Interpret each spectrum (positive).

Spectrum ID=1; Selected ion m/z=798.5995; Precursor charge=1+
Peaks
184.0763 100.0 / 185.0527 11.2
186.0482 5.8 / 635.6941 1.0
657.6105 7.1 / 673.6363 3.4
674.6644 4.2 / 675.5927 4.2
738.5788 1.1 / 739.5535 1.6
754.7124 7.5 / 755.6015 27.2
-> C45H85NO8P+; most likely C45H84NO8P as [M+H]+. No structure assigned. Class: Glycerophospholipids. Eluted at 1207 s.
Peak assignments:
675.5927 = C43H79O5+ loss of C2H6NO3P
184.0763 = C12H10NO+

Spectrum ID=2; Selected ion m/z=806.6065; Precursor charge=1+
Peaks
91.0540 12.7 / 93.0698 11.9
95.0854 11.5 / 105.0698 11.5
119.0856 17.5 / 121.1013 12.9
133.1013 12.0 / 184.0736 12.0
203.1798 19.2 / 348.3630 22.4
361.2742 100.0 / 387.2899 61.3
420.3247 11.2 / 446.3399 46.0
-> Composition C47H85NO7P+; not identified further. Class: Glycerophospholipids. Eluted at 1385 s.
Peak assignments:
446.3399 = C24H49NO4P+
387.2899 = C25H39O3+
361.2742 = C23H37O3+
348.3630 = C24H46N+
203.1798 = C15H23+
184.0736 = C5H15NO4P+
133.1013 = C10H13+
121.1013 = C9H13+
119.0856 = C9H11+
105.0698 = C8H9+
95.0854 = C7H11+
93.0698 = C7H9+
91.0540 = C7H7+

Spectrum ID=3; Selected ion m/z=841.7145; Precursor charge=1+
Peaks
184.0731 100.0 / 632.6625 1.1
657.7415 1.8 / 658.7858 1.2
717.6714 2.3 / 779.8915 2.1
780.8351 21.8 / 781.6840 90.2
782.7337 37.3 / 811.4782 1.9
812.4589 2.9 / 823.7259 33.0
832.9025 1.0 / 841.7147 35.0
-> [M+H]+ of SM 44:2;O2, C49H97N2O6P (rule-based lipid annotation). Eluted at 1459 s.
Peak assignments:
841.7147 = C49H98N2O6P+ (precursor)
781.6840 = C48H94O5P+ loss of CH4N2O
184.0731 = C5H15NO4P+

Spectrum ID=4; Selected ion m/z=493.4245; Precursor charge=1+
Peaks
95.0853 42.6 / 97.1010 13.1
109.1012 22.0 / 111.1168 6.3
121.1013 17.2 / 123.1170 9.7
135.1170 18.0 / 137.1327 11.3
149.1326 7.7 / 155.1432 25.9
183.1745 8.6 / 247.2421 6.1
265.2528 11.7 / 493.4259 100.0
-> Composition C31H57O4+; not identified further. Class: Glycerolipids. May be an in-source fragment. Eluted at 1600 s.
Peak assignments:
493.4259 = C31H57O4+ (precursor)
265.2528 = C18H33O+
247.2421 = C18H31+
183.1745 = C12H23O+
155.1432 = C10H19O+
149.1326 = C11H17+
137.1327 = C10H17+
135.1170 = C10H15+
123.1170 = C9H15+
121.1013 = C9H13+
111.1168 = C8H15+
109.1012 = C8H13+
97.1010 = C7H13+
95.0853 = C7H11+

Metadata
Organism: Homo sapiens
Mass spectrometer: LTQ Velos ETD
Sample: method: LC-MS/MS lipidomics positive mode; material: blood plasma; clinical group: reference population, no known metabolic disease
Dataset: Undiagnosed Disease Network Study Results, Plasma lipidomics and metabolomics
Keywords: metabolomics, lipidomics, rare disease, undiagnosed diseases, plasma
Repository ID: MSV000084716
